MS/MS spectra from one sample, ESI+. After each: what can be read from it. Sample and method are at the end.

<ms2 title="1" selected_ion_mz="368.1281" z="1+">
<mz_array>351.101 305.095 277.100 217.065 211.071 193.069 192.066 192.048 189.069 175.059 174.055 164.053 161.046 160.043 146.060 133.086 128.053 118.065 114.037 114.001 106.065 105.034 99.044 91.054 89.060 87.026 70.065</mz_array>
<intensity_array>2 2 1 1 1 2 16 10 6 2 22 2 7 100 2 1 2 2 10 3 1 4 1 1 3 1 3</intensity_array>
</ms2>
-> Ion C16H22N3O5S+, likely [M+NH4]+ of C16H18N2O5S; structure open. Confidence 0.91. RT 2.4 min.
Peaks:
- 114.037 C5H8NS+
- 160.043 C6H10NO2S+
- 174.055 C10H8NO2+ loss of C6H14N2O3S
- 192.048 C10H10NOS+ loss of C6H12N2O4
- 192.066 C10H10NO3+ loss of C6H12N2O2S
Candidates, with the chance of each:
- CC1(C)SC2C(NC(=O)C(O)c3ccccc3)C(=O)N2C1C(=O)O as [M+NH4]+ 45%
- CC1(C(=O)O)CSC2C(NC(=O)C(O)c3ccccc3)C(=O)N2C1 as [M+NH4]+ 6%
- CC1CSC2C(NC(=O)C(O)c3ccccc3)C(=O)N2C1C(=O)O as [M+NH4]+ 4%
- CC1(C)SC(C(NC(=O)C(N)c2ccccc2)C(=O)O)NC1C(=O)O as [M+H]+ 3%
- none of these 42%

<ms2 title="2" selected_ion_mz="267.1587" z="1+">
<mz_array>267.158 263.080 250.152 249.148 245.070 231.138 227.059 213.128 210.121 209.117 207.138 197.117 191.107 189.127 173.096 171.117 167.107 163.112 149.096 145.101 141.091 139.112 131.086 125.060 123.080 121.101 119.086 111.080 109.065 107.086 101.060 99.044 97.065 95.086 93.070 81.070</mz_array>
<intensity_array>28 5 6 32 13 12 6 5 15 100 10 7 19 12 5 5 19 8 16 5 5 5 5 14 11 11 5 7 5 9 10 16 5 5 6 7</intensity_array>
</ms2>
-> Ion formula C15H23O4+; adduct and structure open. Confidence 1.00. RT 2.3 min.
Peaks:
- 81.070 C6H9+ loss of C9H14O4
- 93.070 C7H9+ loss of C8H14O4
- 95.086 C7H11+ loss of C8H12O4
- 97.065 C6H9O+ loss of C9H14O3
- 99.044 C5H7O2+ loss of C10H16O2
- 101.060 C5H9O2+ loss of C10H14O2
- 107.086 C8H11+ loss of C7H12O4
- 109.065 C7H9O+ loss of C8H14O3
- 111.080 C7H11O+ loss of C8H12O3
- 119.086 C9H11+ loss of C6H12O4
- 121.101 C9H13+ loss of C6H10O4
- 123.080 C8H11O+ loss of C7H12O3
- 125.060 C7H9O2+ loss of C8H14O2
- 131.086 C10H11+ loss of C5H12O4
- 139.112 C9H15O+ loss of C6H8O3
- 141.091 C8H13O2+ loss of C7H10O2
- 145.101 C11H13+ loss of C4H10O4
- 149.096 C10H13O+ loss of C5H10O3
- 163.112 C11H15O+ loss of C4H8O3
- 167.107 C10H15O2+ loss of C5H8O2
- 171.117 C13H15+ loss of C2H8O4
- 173.096 C12H13O+ loss of C3H10O3
- 189.127 C13H17O+ loss of C2H6O3
- 191.107 C12H15O2+ loss of C3H8O2
- 197.117 C11H17O3+ loss of C4H6O
- 207.138 C13H19O2+ loss of C2H4O2
- 209.117 C12H17O3+ loss of C3H6O
- 213.128 C15H17O+ loss of 3 H2O
- 231.138 C15H19O2+ loss of 2 H2O
- 249.148 C15H21O3+ loss of H2O
- 267.158 C15H23O4+ precursor

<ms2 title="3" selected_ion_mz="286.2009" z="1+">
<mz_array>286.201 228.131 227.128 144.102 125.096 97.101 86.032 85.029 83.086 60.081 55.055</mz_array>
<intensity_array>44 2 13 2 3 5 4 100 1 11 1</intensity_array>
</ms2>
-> Ion formula C15H28NO4+; adduct and structure open. Likely class: Fatty Acyls. Confidence 1.00. RT 2.4 min.
Peaks:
- 60.081 C3H10N+
- 85.029 C4H5O2+
- 97.101 C7H13+ loss of C8H15NO4
- 227.128 C12H19O4+ loss of C3H9N
- 286.201 C15H28NO4+ precursor

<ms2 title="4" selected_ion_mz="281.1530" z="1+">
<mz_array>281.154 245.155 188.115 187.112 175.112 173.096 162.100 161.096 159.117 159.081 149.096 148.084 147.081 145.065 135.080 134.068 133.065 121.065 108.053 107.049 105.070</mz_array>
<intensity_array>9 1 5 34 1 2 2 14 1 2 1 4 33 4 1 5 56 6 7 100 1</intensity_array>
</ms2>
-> Ion formula C19H21O2+; adduct and structure open. Confidence 0.98. RT 2.3 min.
Peaks:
- 107.049 C7H7O+ loss of C12H14O
- 121.065 C8H9O+ loss of C11H12O
- 133.065 C9H9O+ loss of C10H12O
- 145.065 C10H9O+ loss of C9H12O
- 147.081 C10H11O+ loss of C9H10O
- 161.096 C11H13O+ loss of C8H8O
- 187.112 C13H15O+ loss of C6H6O
- 281.154 C19H21O2+ precursor

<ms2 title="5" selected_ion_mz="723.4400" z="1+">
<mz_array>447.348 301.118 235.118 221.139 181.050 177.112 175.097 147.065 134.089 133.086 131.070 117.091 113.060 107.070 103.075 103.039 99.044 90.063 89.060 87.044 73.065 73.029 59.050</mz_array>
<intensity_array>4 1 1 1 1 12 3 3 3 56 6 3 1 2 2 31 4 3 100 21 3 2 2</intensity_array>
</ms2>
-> [M+H]+ of C32H66O17: HO-PEG16-OH, OCCOCCOCCOCCOCCOCCOCCOCCOCCOCCOCCOCCOCCOCCOCCOCCO. Likely class: Organooxygen compounds. Confidence 0.93. RT 2.2 min.
Peaks:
- 87.044 C4H7O2+
- 89.060 C4H9O2+ (*CCOCCO)
- 99.044 C5H7O2+
- 103.039 C4H7O3+
- 131.070 C6H11O3+
- 133.086 C6H13O3+ (*CCOCCOCCO)
- 177.112 C8H17O4+ (*CCOCCOCCOCCO)
Candidates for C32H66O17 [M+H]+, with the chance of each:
- HO-PEG16-OH, OCCOCCOCCOCCOCCOCCOCCOCCOCCOCCOCCOCCOCCOCCOCCOCCO 93%
- none of these 7%

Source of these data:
Species: Homo sapiens
Instrument: Q Exactive
Method: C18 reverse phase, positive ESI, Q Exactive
Time: day 5
Material: feces
Extract: ethanol-water (9:1)
Tags: SEED, untargeted metabolomics, fecal
Repository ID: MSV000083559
